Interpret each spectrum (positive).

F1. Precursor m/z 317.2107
strong (>30%): 299.201 [C20H27O2+] 317.211 [C20H29O3+ precursor]
medium (5-30%): 91.054 [C7H7+] 105.070 [C8H9+] 117.070 [C9H9+] 131.086 [C10H11+] 133.065 [C9H9O+] 145.065 [C10H9O+] 147.080 [C10H11O+] 189.127 [C13H17O+]
Assignment: The ion is C20H29O3+. Confidence 1.00. Elutes at 11.3 min.
Structure candidates, most likely first: 15-deoxy-PGJ2, CCCCCC=CC=C1C(=O)C=CC1CC=CCCCC(=O)O as [M+H]+ (0.30) | prostaglandin J2, CCCCCC(O)C=CC1=C(C=CCCCCC(=O)O)CCC1=O as [M+H-H2O]+ (0.21) | 15-deoxy-Delta(12,14)-prostaglandin A2, CCCCCC=CC=C1C=CC(=O)C1CC=CCCCC(=O)O as [M+H]+ (0.05) | none of these (0.44)

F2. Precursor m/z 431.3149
strong (>30%): 97.065 [C6H9O+] 431.315 [C27H43O4+ precursor]
medium (5-30%): 81.070 [C6H9+] 107.085 [C8H11+] 119.085 [C9H11+] 133.101 [C10H13+] 145.100 149.096 [C10H13O+] 177.127 [C12H17O+] 395.295 [C27H39O2+]
Assignment: The ion is C27H43O4+. Likely class: Steroids and steroid derivatives. Confidence 1.00. Elutes at 11.6 min.

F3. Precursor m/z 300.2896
strong (>30%): 282.279 [C18H36NO+]
medium (5-30%): 81.070 [C6H9+] 83.085 [C6H11+] 95.086 [C7H11+] 144.081 173.083 184.076 198.091 252.269 [C17H34N+]
weak (<5%): 130.065
Assignment: Tentative: SPB 18:1;O2 (C18H37NO2, [M+H]+). Elutes at 10.8 min.

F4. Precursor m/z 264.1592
strong (>30%): 120.044 [C7H6NO+]
medium (5-30%): 79.054 [C6H7+] 92.049 [C6H6N+] 105.070 [C8H9+] 138.055 [C7H8NO2+]
weak (<5%): 127.111 [C8H15O+]
Assignment: The ion is C15H22NO3+. Confidence 1.00. Elutes at 10.9 min.

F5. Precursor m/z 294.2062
strong (>30%): 161.096 [C11H13O+] 221.117 [C13H17O3+]
medium (5-30%): 165.055 [C9H9O3+] 179.107 [C11H15O2+] 203.107
weak (<5%): 294.209 [C17H28NO3+ precursor]
Assignment: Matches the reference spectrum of dopamine-C9:0. Formula C17H27NO3, ion [M+H]+, structure CCCCCCCCC(=O)NCCc1ccc(O)c(O)c1. Elutes at 11.7 min.

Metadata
Sample origin: Mus musculus
Instrument: impact II
Preparation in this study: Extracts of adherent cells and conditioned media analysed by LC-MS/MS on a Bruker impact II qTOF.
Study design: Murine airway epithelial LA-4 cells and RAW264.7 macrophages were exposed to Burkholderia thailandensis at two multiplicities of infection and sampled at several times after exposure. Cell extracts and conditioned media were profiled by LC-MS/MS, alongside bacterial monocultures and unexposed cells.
Treatment: exposed to B. thailandensis
Material: conditioned medium
Time: 24 h post exposure
Dose: MOI 200
Strain: RAW264.7
Project: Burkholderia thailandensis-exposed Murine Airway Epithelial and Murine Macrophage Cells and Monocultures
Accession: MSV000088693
